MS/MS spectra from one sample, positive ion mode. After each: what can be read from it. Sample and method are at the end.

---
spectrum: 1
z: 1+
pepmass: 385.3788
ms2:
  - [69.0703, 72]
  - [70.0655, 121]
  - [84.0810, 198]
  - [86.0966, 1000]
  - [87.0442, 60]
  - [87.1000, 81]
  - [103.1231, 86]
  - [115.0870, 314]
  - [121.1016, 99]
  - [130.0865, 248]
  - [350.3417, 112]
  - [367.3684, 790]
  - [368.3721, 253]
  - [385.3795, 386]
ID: C23H49N2O2+; most likely C23H48N2O2 as [M+H]+. No structure assigned. Class: Fatty Acyls. Confidence 0.94. Eluted at 4.6 min.
Ranked candidates for C23H48N2O2 [M+H]+: CCCCCCC(O)CCCCCCCCCCC(=O)NCCCCCN (in silico), p=6%; CCCCCCCCC(O)CCCCCCCCC(=O)NCCCCCN (in silico), p=3%; CCCCCCCCCCCC(O)CCCCCC(=O)NCCCCCN (in silico), p=3%; CCCCCCCCCC(O)CCCCCCCC(=O)NCCCCCN (in silico), p=3%; something else, p=85%
Fragment ions: 69.0703: C5H9+; 70.0655: C4H8N+; 84.0810: C5H10N+; 86.0966: C5H12N+; 87.0442: C4H7O2+; 103.1231: C5H15N2+; 115.0870: C5H11N2O+; 121.1016: C9H13+; 130.0865: C6H12NO2+; 350.3417: C23H44NO+ loss of H2O + NH3; 367.3684: C23H47N2O+ loss of H2O; 385.3795: C23H49N2O2+ precursor

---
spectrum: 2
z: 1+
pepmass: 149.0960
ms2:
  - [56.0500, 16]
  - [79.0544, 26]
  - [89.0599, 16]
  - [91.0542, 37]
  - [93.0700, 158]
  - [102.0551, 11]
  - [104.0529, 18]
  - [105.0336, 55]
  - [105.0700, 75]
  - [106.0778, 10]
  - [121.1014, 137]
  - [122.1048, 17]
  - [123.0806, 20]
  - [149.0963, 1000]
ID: Composition C10H13O+; not identified further. May be an in-source fragment. Confidence 1.00. Eluted at 6.6 min.
Fragment ions: 79.0544: C6H7+ loss of C4H6O; 91.0542: C7H7+ loss of C3H6O; 93.0700: C7H9+ loss of C3H4O; 105.0336: C7H5O+ loss of C3H8; 105.0700: C8H9+ loss of C2H4O; 121.1014: C9H13+ loss of CO; 123.0806: C8H11O+ loss of C2H2; 149.0963: C10H13O+ precursor

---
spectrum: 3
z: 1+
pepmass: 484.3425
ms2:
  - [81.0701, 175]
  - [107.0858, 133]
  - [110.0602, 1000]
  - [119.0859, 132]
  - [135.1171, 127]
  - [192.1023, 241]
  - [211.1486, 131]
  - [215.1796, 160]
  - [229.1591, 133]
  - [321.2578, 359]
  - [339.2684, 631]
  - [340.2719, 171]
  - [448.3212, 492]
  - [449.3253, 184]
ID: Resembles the [M+H]+ spectrum of Phe-DCA (CC(CCC(=O)NC(Cc1ccccc1)C(=O)O)C1CCC2C3CCC4CC(O)CCC4(C)C3CC(O)C12C, m/z 540.3684); the precursor differs by -C3H4O. 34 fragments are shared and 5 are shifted. Formula C30H45NO4, [M+H]+. The scaffold is a hypothesis. Eluted at 5.5 min.
Fragment ions: 81.0701: C6H9+; 107.0858: C8H11+; 110.0602: C6H8NO+; 119.0859: C9H11+; 135.1171: C10H15+; 192.1023: C11H14NO2+; 211.1486: C16H19+; 215.1796: C16H23+; 229.1591: C16H21O+; 321.2578: C24H33+; 339.2684: C24H35O+; 448.3212: C30H42NO2+ loss of 2 H2O

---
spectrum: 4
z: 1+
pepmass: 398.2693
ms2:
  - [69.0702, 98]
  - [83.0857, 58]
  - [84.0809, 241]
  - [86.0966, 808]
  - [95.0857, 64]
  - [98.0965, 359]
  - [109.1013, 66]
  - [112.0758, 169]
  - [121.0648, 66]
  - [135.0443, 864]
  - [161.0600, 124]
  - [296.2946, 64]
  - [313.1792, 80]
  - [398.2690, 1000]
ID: C25H36NO3+; most likely C25H35NO3 as [M+H]+. No structure assigned. Class: Benzodioxoles. Confidence 0.97. Eluted at 6.6 min.
Ranked candidates for C25H35NO3 [M+H]+: O=C(C=CCCCCCCCCC=Cc1ccc2c(c1)OCO2)N1CCCCC1, p=48%; something else, p=52%
Fragment ions: 69.0702: C5H9+; 83.0857: C6H11+; 84.0809: C5H10N+; 86.0966: C5H12N+; 95.0857: C7H11+; 98.0965: C6H12N+; 109.1013: C8H13+; 112.0758: C6H10NO+; 121.0648: C8H9O+; 135.0443: C8H7O2+; 161.0600: C10H9O2+; 313.1792: C20H25O3+ loss of C5H11N; 398.2690: C25H36NO3+ precursor

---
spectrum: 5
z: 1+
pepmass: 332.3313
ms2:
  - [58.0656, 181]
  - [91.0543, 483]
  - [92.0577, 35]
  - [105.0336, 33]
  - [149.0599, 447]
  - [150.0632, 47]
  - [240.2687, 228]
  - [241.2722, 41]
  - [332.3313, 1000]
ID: Composition C23H42N+; not identified further. Class: Benzene and substituted derivatives. Confidence 1.00. Eluted at 5.7 min.
Fragment ions: 58.0656: C3H8N+; 91.0543: C7H7+; 240.2687: C16H34N+ loss of C7H8; 332.3313: C23H42N+ precursor

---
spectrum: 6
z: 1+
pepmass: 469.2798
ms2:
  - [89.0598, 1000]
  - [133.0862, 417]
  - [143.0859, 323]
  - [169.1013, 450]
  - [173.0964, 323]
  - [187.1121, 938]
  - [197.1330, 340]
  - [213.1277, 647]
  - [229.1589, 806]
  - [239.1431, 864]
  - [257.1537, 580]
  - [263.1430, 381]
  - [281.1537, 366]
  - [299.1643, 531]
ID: C25H41O8+; most likely C25H40O8 as [M+H]+. No structure assigned. Confidence 0.91. Eluted at 3.0 min.
Fragment ions: 89.0598: C4H9O2+; 133.0862: C6H13O3+; 143.0859: C11H11+; 169.1013: C13H13+; 173.0964: C12H13O+; 187.1121: C13H15O+; 197.1330: C15H17+; 213.1277: C15H17O+; 229.1589: C16H21O+; 239.1431: C17H19O+; 257.1537: C17H21O2+

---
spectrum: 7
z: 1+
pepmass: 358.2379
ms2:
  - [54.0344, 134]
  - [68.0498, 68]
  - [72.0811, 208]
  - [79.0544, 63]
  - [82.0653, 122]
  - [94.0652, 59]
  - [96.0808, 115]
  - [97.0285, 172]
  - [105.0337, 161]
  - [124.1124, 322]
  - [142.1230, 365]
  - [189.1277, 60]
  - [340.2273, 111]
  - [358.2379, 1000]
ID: Level 2: oxybutynin | C22H31NO3 | [M+H]+ | CCN(CC)CC#CCOC(=O)C(O)(c1ccccc1)C1CCCCC1. Compound class: Benzene and substituted derivatives. Eluted at 4.0 min.
Fragment ions: 54.0344: C3H4N+; 68.0498: C4H6N+; 72.0811: C4H10N+; 79.0544: C6H7+; 82.0653: C5H8N+; 94.0652: C6H8N+; 96.0808: C6H10N+; 97.0285: C5H5O2+; 105.0337: C7H5O+; 124.1124: C8H14N+; 142.1230: C8H16NO+; 189.1277: C13H17O+; 340.2273: C22H30NO2+ loss of H2O; 358.2379: C22H32NO3+ precursor

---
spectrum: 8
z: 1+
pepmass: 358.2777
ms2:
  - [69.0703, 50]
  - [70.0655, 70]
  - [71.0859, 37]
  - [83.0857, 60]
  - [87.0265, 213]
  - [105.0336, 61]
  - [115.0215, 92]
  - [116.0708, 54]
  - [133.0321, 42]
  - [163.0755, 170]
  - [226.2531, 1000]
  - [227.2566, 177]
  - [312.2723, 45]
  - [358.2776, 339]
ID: Level 4: C20H39NO2S | [M+H]+. Eluted at 6.6 min.
Fragment ions: 69.0703: C5H9+; 70.0655: C4H8N+; 83.0857: C6H11+; 87.0265: C4H7S+; 105.0336: C7H5O+; 115.0215: C5H7OS+; 116.0708: C5H10NO2+; 133.0321: C5H9O2S+; 226.2531: C15H32N+; 312.2723: C19H38NS+ loss of CH2O2; 358.2776: C20H40NO2S+ precursor

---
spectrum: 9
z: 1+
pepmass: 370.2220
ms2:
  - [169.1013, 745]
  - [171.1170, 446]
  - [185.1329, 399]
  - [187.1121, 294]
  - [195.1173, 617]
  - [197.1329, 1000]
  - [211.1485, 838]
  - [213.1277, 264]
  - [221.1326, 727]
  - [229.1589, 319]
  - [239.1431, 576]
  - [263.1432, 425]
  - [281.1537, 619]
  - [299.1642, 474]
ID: C19H32NO6+; most likely C19H28O6 as [M+NH4]+. No structure assigned. Confidence 0.93. Eluted at 3.1 min.
Fragment ions: 169.1013: C13H13+; 171.1170: C13H15+; 185.1329: C14H17+; 187.1121: C13H15O+; 195.1173: C15H15+; 197.1329: C15H17+; 211.1485: C16H19+; 221.1326: C17H17+; 229.1589: C16H21O+; 239.1431: C17H19O+; 281.1537: C19H21O2+ loss of H11NO4; 299.1642: C19H23O3+ loss of H9NO3

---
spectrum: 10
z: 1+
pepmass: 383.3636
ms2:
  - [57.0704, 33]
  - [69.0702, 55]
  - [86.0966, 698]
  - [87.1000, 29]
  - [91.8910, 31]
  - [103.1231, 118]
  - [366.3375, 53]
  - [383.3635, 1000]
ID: C23H47N2O2+; most likely C23H46N2O2 as [M+H]+. No structure assigned. Confidence 0.91. Eluted at 4.7 min.
Fragment ions: 57.0704: C4H9+; 69.0702: C5H9+; 86.0966: C5H12N+; 103.1231: C5H15N2+; 366.3375: C23H44NO2+ loss of NH3; 383.3635: C23H47N2O2+ precursor

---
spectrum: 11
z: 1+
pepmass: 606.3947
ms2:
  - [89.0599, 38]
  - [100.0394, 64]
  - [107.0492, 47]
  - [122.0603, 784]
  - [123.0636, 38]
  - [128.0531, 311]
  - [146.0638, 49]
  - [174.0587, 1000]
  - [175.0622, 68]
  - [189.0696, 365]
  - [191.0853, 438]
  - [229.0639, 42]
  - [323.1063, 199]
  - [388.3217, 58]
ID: C33H56N3O5S+; most likely C33H55N3O5S as [M+H]+. No structure assigned. Class: Carboxylic acids and derivatives. Confidence 0.92. Eluted at 6.5 min.
Ranked candidates for C33H55N3O5S [M+H]+: CCCCCCCCCCCCCCCCCC(=O)NC(C(=O)NCC1NC(C(=O)O)C(C)(C)S1)c1ccc(O)cc1 (in silico), p=14%; CCCCCCCCCCCCCCCCCC(=O)Oc1ccc(C(N)C(=O)NCC2NC(C(=O)O)C(C)(C)S2)cc1 (in silico), p=3%; something else, p=83%
Fragment ions: 100.0394: C4H6NO2+; 107.0492: C7H7O+; 122.0603: C7H8NO+; 128.0531: C6H10NS+; 146.0638: C6H12NOS+; 174.0587: C7H12NO2S+; 229.0639: C9H13N2O3S+; 388.3217: C25H42NO2+

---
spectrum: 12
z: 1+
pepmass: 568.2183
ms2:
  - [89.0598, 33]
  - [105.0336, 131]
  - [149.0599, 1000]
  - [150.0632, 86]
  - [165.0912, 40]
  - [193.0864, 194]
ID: C30H34NO10+; most likely C30H30O10 as [M+NH4]+. No structure assigned. Confidence 0.98. Eluted at 5.5 min.
Ranked candidates for C30H30O10 [M+NH4]+: O=C(OCCOCCOC(=O)c1ccccc1C(=O)OCCOCCOC(=O)c1ccccc1)c1ccccc1 (in silico), p=19%; something else, p=81%
Fragment ions: 105.0336: C7H5O+; 149.0599: C9H9O2+; 165.0912: C10H13O2+; 193.0864: C11H13O3+

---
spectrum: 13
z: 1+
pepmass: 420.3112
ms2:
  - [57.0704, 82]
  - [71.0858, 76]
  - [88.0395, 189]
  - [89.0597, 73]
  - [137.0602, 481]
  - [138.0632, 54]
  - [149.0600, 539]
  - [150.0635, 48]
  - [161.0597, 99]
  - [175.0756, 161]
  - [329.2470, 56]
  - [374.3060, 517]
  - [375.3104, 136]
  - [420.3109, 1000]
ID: C25H42NO4+; most likely C25H41NO4 as [M+H]+. No structure assigned. Confidence 0.73. Eluted at 5.0 min.
Fragment ions: 57.0704: C4H9+; 71.0858: C5H11+; 88.0395: C3H6NO2+; 137.0602: C8H9O2+; 149.0600: C9H9O2+; 161.0597: C10H9O2+; 175.0756: C11H11O2+; 329.2470: C22H33O2+ loss of C3H9NO2; 374.3060: C24H40NO2+ loss of CH2O2; 420.3109: C25H42NO4+ precursor

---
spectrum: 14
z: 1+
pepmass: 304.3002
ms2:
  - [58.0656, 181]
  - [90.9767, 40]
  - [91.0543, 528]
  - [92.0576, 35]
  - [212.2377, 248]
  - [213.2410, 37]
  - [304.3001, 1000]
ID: Composition C21H38N+; not identified further. Class: Benzene and substituted derivatives. Confidence 1.00. Eluted at 5.2 min.
Fragment ions: 58.0656: C3H8N+; 91.0543: C7H7+; 212.2377: C14H30N+ loss of C7H8; 304.3001: C21H38N+ precursor

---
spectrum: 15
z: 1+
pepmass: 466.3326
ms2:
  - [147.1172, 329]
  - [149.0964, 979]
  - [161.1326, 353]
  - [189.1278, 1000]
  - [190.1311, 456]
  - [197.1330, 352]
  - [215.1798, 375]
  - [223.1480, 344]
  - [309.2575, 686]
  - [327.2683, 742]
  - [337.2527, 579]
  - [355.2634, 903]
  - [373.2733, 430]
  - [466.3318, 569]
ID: Best formula C30H43NO3 as [M+H]+; not identified further. Eluted at 5.3 min.
Fragment ions: 147.1172: C11H15+; 149.0964: C10H13O+; 161.1326: C12H17+; 189.1278: C13H17O+; 197.1330: C15H17+; 215.1798: C16H23+; 223.1480: C17H19+; 309.2575: C23H33+; 327.2683: C23H35O+; 337.2527: C24H33O+; 355.2634: C24H35O2+; 373.2733: C24H37O3+ loss of C6H7N; 466.3318: C30H44NO3+ precursor

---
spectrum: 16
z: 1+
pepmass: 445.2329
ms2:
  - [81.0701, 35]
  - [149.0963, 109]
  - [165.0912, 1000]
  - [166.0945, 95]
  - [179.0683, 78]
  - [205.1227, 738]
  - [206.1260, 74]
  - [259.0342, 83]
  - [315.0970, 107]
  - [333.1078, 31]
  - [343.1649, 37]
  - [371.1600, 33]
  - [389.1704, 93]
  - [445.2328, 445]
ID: C20H39NaO7P+; most likely C20H39O7P as [M+Na]+. No structure assigned. Confidence 0.90. Eluted at 6.2 min.
Ranked candidates for C20H39O7P [M+Na]+: dibutyl 2-dibutoxyphosphorylbutanedioate, CCCCOC(=O)CC(C(=O)OCCCC)P(=O)(OCCCC)OCCCC, p=35%; CC(C)COC(=O)CC(C(=O)OCC(C)C)P(=O)(OCC(C)C)OCC(C)C (in silico), p=4%; something else, p=61%
Fragment ions: 149.0963: C10H13O+; 165.0912: C10H13O2+; 179.0683: C8H12NaO3+; 205.1227: C13H17O2+; 259.0342: C8H13NaO6P+; 315.0970: C12H21NaO6P+; 389.1704: C16H31NaO7P+ loss of C4H8; 445.2328: C20H39NaO7P+ precursor

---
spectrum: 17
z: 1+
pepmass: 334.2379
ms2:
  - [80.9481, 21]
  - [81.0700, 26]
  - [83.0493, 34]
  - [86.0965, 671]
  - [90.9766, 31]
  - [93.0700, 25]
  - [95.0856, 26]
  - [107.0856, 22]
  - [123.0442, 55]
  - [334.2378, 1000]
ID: C20H32NO3+; most likely C20H31NO3 as [M+H]+. No structure assigned. Class: Piperidines. Confidence 0.91. Eluted at 4.8 min.
Ranked candidates for C20H31NO3 [M+H]+: O=C(CCCCCCCCc1ccc(O)c(O)c1)N1CCCCC1 (in silico), p=22%; something else, p=78%
Fragment ions: 83.0493: C5H7O+; 86.0965: C5H12N+; 123.0442: C7H7O2+; 334.2378: C20H32NO3+ precursor

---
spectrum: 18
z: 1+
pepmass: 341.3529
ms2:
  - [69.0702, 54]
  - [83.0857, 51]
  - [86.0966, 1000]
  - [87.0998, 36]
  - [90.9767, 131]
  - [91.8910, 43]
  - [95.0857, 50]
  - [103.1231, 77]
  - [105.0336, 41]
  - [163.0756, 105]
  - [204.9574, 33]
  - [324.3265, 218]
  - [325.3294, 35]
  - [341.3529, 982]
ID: C21H45N2O+; most likely C21H44N2O as [M+H]+. No structure assigned. Class: Fatty Acyls. Confidence 0.96. Eluted at 5.3 min.
Ranked candidates for C21H44N2O [M+H]+: N-(5-aminopentyl)hexadecanamide, CCCCCCCCCCCCCCCC(=O)NCCCCCN (in silico), p=11%; something else, p=89%
Fragment ions: 69.0702: C5H9+; 83.0857: C6H11+; 86.0966: C5H12N+; 95.0857: C7H11+; 103.1231: C5H15N2+; 324.3265: C21H42NO+ loss of NH3; 341.3529: C21H45N2O+ precursor

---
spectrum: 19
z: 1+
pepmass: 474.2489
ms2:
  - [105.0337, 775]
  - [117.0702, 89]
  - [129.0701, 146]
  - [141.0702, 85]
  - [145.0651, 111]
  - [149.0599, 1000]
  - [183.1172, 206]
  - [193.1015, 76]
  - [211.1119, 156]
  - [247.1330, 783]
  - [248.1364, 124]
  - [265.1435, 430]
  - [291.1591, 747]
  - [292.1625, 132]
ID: C26H36NO7+; most likely C26H32O7 as [M+NH4]+. No structure assigned. Confidence 0.91. Eluted at 5.5 min.
Fragment ions: 105.0337: C7H5O+; 117.0702: C9H9+; 129.0701: C10H9+; 141.0702: C11H9+; 145.0651: C10H9O+; 149.0599: C9H9O2+; 183.1172: C14H15+; 193.1015: C15H13+; 211.1119: C15H15O+; 247.1330: C15H19O3+; 265.1435: C15H21O4+; 291.1591: C17H23O4+

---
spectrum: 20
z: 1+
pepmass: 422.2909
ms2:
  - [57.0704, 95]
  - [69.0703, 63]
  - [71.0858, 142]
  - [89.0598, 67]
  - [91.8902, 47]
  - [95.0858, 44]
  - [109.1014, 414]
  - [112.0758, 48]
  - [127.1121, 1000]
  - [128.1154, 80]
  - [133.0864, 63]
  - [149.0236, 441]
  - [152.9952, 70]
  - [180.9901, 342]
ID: Composition C24H40NO5+; not identified further. Confidence 0.94. Eluted at 6.5 min.
Ranked candidates for C24H36O5 [M+NH4]+: CCCCC(CC)COC(=O)c1ccccc1C(=O)OCC(CC)CCC(C)=O (in silico), p=11%; something else, p=89%
Fragment ions: 57.0704: C4H9+; 69.0703: C5H9+; 71.0858: C5H11+; 95.0858: C7H11+; 109.1014: C8H13+; 127.1121: C8H15O+; 149.0236: C8H5O3+

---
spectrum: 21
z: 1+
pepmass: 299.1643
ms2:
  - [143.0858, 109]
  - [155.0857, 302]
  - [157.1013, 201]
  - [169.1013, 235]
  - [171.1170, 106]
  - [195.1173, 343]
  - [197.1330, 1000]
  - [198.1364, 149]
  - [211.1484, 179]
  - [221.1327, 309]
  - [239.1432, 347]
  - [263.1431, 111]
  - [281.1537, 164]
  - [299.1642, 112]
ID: Composition C19H23O3+; not identified further. Confidence 1.00. Eluted at 3.0 min.
Fragment ions: 143.0858: C11H11+; 155.0857: C12H11+; 157.1013: C12H13+; 169.1013: C13H13+; 171.1170: C13H15+; 195.1173: C15H15+; 197.1330: C15H17+; 211.1484: C16H19+ loss of C3H4O3; 221.1327: C17H17+ loss of C2H6O3; 239.1432: C17H19O+ loss of C2H4O2; 263.1431: C19H19O+ loss of 2 H2O; 281.1537: C19H21O2+ loss of H2O; 299.1642: C19H23O3+ precursor

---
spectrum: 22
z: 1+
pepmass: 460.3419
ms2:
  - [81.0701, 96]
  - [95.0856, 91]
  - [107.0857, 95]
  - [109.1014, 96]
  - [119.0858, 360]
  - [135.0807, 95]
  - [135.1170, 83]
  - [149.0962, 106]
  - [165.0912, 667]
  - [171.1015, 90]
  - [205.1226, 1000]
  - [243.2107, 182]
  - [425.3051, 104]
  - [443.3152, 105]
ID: Composition C28H46NO4+; not identified further. Confidence 0.99. Eluted at 6.6 min.
Fragment ions: 81.0701: C6H9+; 95.0856: C7H11+; 107.0857: C8H11+; 109.1014: C8H13+; 119.0858: C9H11+; 135.0807: C9H11O+; 135.1170: C10H15+; 149.0962: C10H13O+; 165.0912: C10H13O2+; 171.1015: C9H15O3+; 205.1226: C13H17O2+; 243.2107: C18H27+; 425.3051: C28H41O3+ loss of H2O + NH3; 443.3152: C28H43O4+ loss of NH3

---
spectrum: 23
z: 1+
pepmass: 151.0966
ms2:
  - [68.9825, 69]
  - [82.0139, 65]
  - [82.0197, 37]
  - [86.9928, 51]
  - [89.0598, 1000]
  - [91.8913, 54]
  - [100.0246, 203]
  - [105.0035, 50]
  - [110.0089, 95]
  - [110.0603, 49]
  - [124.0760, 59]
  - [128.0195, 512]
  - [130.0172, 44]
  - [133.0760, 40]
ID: Composition C6H15O4+; not identified further. Class: Organooxygen compounds. May be an in-source fragment. Confidence 0.99. Eluted at 6.4 min.
Fragment ions: 89.0598: C4H9O2+ loss of C2H6O2

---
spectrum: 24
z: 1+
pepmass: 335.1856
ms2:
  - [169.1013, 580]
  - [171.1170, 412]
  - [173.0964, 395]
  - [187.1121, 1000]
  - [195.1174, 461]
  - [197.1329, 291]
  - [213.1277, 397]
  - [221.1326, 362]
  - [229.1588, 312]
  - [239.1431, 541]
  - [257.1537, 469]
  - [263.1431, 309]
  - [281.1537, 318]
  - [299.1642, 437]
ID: Composition C19H27O5+; not identified further. Confidence 1.00. Eluted at 3.0 min.
Fragment ions: 169.1013: C13H13+; 171.1170: C13H15+; 173.0964: C12H13O+; 187.1121: C13H15O+; 197.1329: C15H17+; 213.1277: C15H17O+; 221.1326: C17H17+; 229.1588: C16H21O+; 239.1431: C17H19O+ loss of C2H8O4; 257.1537: C17H21O2+ loss of C2H6O3; 263.1431: C19H19O+ loss of H8O4; 281.1537: C19H21O2+ loss of 3 H2O; 299.1642: C19H23O3+ loss of 2 H2O

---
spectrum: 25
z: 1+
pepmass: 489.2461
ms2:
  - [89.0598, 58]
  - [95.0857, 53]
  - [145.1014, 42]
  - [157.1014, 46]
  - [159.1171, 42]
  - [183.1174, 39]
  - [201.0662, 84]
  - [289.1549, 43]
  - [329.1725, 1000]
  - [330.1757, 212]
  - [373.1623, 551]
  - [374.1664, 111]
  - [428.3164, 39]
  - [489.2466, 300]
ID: C25H38NaO8+; most likely C25H38O8 as [M+Na]+. No structure assigned. Confidence 0.92. Eluted at 4.0 min.
Ranked candidates for C25H38O8 [M+Na]+: CCC(C)(C)C(=O)OC1CC(C(=O)O)C=C2C=CC(C)C(CCC(O)CC(O)CC(=O)O)C21, p=23%; something else, p=77%
Fragment ions: 89.0598: C4H9O2+; 95.0857: C7H11+; 145.1014: C11H13+; 157.1014: C12H13+; 159.1171: C12H15+; 329.1725: C18H26NaO4+; 373.1623: C19H26NaO6+; 489.2466: C25H38NaO8+ precursor

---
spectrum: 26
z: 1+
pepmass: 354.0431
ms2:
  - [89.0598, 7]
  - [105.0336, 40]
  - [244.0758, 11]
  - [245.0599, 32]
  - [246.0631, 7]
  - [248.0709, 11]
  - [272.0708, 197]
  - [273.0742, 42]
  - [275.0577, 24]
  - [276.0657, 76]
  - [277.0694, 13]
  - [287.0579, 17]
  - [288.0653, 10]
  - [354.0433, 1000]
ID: C18H12NO5S+; most likely C18H11NO5S as [M+H]+. No structure assigned. Confidence 0.96. Eluted at 3.3 min.
Ranked candidates for C18H11NO5S [M+H]+: 2-(1,3-dioxoinden-2-yl)quinoline-8-sulfonic acid, O=C1c2ccccc2C(=O)C1c1ccc2cccc(S(=O)(=O)O)c2n1, p=34%; 9-hydroxy-3-oxo-1-phenylbenzo[f]isoindole-4-sulfonic acid, O=C1N=C(c2ccccc2)c2c1c(S(=O)(=O)O)c1ccccc1c2O, p=8%; 2-(1,3-dioxoinden-2-yl)quinoline-6-sulfonic acid, O=C1c2ccccc2C(=O)C1c1ccc2cc(S(=O)(=O)O)ccc2n1, p=5%; something else, p=53%
Fragment ions: 105.0336: C7H5O+; 244.0758: C17H10NO+; 245.0599: C17H9O2+; 248.0709: C16H10NO2+; 272.0708: C18H10NO2+ loss of H2O3S; 275.0577: C17H9NO3+•; 276.0657: C17H10NO3+ loss of CH2O2S; 288.0653: C18H10NO3+ loss of H2O2S; 354.0433: C18H12NO5S+ precursor

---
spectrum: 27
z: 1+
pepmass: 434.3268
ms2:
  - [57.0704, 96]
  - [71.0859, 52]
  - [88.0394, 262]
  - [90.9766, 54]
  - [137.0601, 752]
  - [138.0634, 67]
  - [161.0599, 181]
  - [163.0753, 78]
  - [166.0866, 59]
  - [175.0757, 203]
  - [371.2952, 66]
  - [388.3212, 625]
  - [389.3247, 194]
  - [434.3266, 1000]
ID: C26H44NO4+; most likely C26H43NO4 as [M+H]+. No structure assigned. Confidence 0.83. Eluted at 5.3 min.
Fragment ions: 57.0704: C4H9+; 71.0859: C5H11+; 88.0394: C3H6NO2+; 137.0601: C8H9O2+; 161.0599: C10H9O2+; 163.0753: C10H11O2+; 166.0866: C9H12NO2+; 175.0757: C11H11O2+; 371.2952: C25H39O2+ loss of CH5NO2; 388.3212: C25H42NO2+ loss of CH2O2; 434.3266: C26H44NO4+ precursor

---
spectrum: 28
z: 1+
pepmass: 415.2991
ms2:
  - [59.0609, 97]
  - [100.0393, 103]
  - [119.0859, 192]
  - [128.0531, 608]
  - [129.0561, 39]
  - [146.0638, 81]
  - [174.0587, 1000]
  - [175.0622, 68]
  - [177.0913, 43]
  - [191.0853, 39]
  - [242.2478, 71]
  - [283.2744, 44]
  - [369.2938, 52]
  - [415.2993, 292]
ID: Ion formula probably C22H43N2O3S+. Confidence 0.63. Eluted at 5.8 min.
Fragment ions: 59.0609: C2H7N2+; 100.0393: C4H6NO2+; 119.0859: C9H11+; 128.0531: C6H10NS+; 146.0638: C6H12NOS+; 174.0587: C7H12NO2S+; 177.0913: C11H13O2+; 242.2478: C15H32NO+; 283.2744: C17H35N2O+; 369.2938: C21H41N2OS+ loss of CH2O2; 415.2993: C22H43N2O3S+ precursor

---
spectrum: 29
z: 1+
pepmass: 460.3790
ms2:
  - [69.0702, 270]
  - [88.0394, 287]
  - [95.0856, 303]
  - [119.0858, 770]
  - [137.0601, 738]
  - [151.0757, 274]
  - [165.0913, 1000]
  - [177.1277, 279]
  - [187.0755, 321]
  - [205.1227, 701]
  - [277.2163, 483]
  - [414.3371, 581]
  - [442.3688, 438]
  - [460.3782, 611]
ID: Ion formula probably C29H50NO3+. Confidence 0.85. Eluted at 5.4 min.
Fragment ions: 69.0702: C5H9+; 88.0394: C3H6NO2+; 95.0856: C7H11+; 119.0858: C9H11+; 137.0601: C8H9O2+; 151.0757: C9H11O2+; 165.0913: C10H13O2+; 177.1277: C12H17O+; 187.0755: C12H11O2+; 205.1227: C13H17O2+; 277.2163: C18H29O2+; 414.3371: C27H44NO2+ loss of C2H6O; 442.3688: C29H48NO2+ loss of H2O; 460.3782: C29H50NO3+ precursor

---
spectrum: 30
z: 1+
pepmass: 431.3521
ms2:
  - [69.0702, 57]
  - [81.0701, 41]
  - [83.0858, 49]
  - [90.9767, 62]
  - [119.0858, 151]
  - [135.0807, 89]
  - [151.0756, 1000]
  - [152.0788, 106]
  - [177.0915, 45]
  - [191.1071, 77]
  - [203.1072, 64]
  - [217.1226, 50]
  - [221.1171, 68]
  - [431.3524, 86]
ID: Composition C28H47O3+; not identified further. Class: Prenol lipids. Confidence 1.00. Eluted at 6.2 min.
Fragment ions: 69.0702: C5H9+; 81.0701: C6H9+; 83.0858: C6H11+; 119.0858: C9H11+; 135.0807: C9H11O+; 151.0756: C9H11O2+; 177.0915: C11H13O2+; 191.1071: C12H15O2+; 203.1072: C13H15O2+; 217.1226: C14H17O2+; 221.1171: C13H17O3+; 431.3524: C28H47O3+ precursor

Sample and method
Sample origin: Homo sapiens
Mass spectrometer: Q Exactive
Study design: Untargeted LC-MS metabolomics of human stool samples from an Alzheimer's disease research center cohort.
This injection: material: stool
Study: U19 Stanford ADRC Samples
Keywords: metabolomics, stool samples
